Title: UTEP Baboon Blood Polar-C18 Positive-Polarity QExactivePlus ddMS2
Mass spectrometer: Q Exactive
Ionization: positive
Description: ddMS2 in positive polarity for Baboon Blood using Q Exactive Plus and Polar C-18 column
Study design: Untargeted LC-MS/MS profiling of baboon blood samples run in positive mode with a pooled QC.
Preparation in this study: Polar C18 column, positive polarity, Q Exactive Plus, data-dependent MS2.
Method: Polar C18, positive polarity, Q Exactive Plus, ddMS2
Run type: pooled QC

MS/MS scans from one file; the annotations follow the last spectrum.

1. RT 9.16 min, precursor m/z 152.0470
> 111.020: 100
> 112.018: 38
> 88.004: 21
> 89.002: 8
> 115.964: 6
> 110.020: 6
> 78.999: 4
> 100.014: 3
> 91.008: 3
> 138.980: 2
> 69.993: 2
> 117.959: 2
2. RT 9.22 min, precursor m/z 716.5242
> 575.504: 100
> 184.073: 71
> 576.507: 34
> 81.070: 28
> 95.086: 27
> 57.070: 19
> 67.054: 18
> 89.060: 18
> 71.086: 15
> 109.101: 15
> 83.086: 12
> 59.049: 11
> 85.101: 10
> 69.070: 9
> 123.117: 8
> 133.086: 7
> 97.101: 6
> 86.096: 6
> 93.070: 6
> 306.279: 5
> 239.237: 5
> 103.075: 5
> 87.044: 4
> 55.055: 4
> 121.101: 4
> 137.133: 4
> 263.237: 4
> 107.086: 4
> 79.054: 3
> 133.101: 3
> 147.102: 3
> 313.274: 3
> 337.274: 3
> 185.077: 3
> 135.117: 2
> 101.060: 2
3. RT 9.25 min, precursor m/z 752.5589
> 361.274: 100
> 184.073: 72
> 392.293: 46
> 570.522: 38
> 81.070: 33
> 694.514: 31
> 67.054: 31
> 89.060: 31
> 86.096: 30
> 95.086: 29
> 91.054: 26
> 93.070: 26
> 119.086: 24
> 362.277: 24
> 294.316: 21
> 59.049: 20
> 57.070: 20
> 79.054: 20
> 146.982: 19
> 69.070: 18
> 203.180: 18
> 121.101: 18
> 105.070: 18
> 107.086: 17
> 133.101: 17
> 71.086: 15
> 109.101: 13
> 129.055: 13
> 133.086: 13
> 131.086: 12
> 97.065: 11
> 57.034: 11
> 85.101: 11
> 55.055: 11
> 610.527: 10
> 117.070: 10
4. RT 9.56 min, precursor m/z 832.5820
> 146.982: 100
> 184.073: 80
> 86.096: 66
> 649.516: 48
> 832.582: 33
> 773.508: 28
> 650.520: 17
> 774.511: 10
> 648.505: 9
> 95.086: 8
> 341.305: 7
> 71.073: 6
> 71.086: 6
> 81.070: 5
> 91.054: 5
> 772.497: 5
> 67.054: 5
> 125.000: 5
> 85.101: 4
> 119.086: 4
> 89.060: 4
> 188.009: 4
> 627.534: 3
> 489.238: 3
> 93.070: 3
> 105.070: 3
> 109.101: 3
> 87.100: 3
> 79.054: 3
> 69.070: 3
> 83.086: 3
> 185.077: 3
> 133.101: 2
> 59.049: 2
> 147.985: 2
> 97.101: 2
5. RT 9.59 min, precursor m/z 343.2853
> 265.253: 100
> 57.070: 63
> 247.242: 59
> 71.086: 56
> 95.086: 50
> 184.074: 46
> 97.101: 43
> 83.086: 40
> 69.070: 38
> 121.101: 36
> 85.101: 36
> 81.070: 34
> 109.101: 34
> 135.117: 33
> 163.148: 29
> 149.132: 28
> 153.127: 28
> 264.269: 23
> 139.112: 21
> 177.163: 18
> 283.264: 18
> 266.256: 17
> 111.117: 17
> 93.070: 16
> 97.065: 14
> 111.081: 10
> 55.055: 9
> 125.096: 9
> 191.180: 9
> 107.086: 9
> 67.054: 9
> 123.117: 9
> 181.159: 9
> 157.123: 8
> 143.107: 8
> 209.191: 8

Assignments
1 (152.0470): Composition C6H11KNO+; not identified further. Another ion of the same compound would help confirm this.
Fragment ions: 111.020: C4H8KO+ (loss of C2H3N)
2 (716.5242): Composition C39H75NO8P+; not identified further. Likely class: Glycerophospholipids. Estimated probability 1.00.
Fragment ions: 55.055: C4H7+ | 57.070: C4H9+ | 59.049: C3H7O+ | 67.054: C5H7+ | 69.070: C5H9+ | 71.086: C5H11+ | 81.070: C6H9+ | 83.086: C6H11+ | 85.101: C6H13+ | 86.096: C5H12N+ | 87.044: C4H7O2+ | 93.070: C7H9+ | 95.086: C7H11+ | 97.101: C7H13+ | 103.075: C5H11O2+ | 109.101: C8H13+ | 121.101: C9H13+ | 123.117: C9H15+ | 184.073: C5H15NO4P+ | 239.237: C16H31O+ | 306.279: C20H36NO+ | 575.504: C37H67O4+
3 (752.5589): Composition C43H79NO7P+; not identified further. Likely class: Glycerophospholipids.
Fragment ions: 55.055: C4H7+ | 57.034: C3H5O+ | 57.070: C4H9+ | 59.049: C3H7O+ | 67.054: C5H7+ | 69.070: C5H9+ | 71.086: C5H11+ | 79.054: C6H7+ | 81.070: C6H9+ | 85.101: C6H13+ | 86.096: C5H12N+ | 91.054: C7H7+ | 93.070: C7H9+ | 95.086: C7H11+ | 97.065: C6H9O+ | 105.070: C8H9+ | 107.086: C8H11+ | 109.101: C8H13+ | 117.070: C9H9+ | 119.086: C9H11+ | 121.101: C9H13+ | 129.055: C6H9O3+ | 131.086: C10H11+ | 133.101: C10H13+ | 184.073: C5H15NO4P+ | 203.180: C15H23+ | 294.316: C20H40N+ | 361.274: C23H37O3+ | 392.293: C20H43NO4P+ | 694.514: C40H73NO6P+ (loss of C3H6O)
4 (832.5820): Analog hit: PC 36:4 | [M+Na]+ | delta +28.0313 | +C2H4. (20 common, 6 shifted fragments) So [M+Na]+ of C46H84NO8P. The link is tentative.
Fragment ions: 71.086: C5H11+ | 79.054: C6H7+ | 81.070: C6H9+ | 83.086: C6H11+ | 86.096: C5H12N+ | 91.054: C7H7+ | 93.070: C7H9+ | 95.086: C7H11+ | 97.101: C7H13+ | 105.070: C8H9+ | 109.101: C8H13+ | 119.086: C9H11+ | 133.101: C10H13+ | 146.982: C2H5NaO4P+ | 341.305: C21H41O3+ | 489.238: C25H39NaO6P+ | 773.508: C43H75NaO8P+ (loss of C3H9N) | 832.582: C46H84NNaO8P+ (precursor)
5 (343.2853): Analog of Methyl 12-hydroxyoctadecanoate (CCCCCCC(O)CCCCCCCCCCC(=O)OC); mass difference +27.9949, +CO. (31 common, 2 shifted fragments) Likely C20H38O4, observed as [M+H]+. The link is tentative.
Fragment ions: 55.055: C4H7+ | 57.070: C4H9+ | 67.054: C5H7+ | 69.070: C5H9+ | 71.086: C5H11+ | 81.070: C6H9+ | 83.086: C6H11+ | 85.101: C6H13+ | 93.070: C7H9+ | 95.086: C7H11+ | 97.065: C6H9O+ | 97.101: C7H13+ | 107.086: C8H11+ | 109.101: C8H13+ | 111.081: C7H11O+ | 111.117: C8H15+ | 121.101: C9H13+ | 123.117: C9H15+ | 125.096: C8H13O+ | 135.117: C10H15+ | 139.112: C9H15O+ | 149.132: C11H17+ | 153.127: C10H17O+ | 163.148: C12H19+ | 177.163: C13H21+ | 181.159: C12H21O+ | 247.242: C18H31+ (loss of C2H8O4) | 265.253: C18H33O+ (loss of C2H6O3)
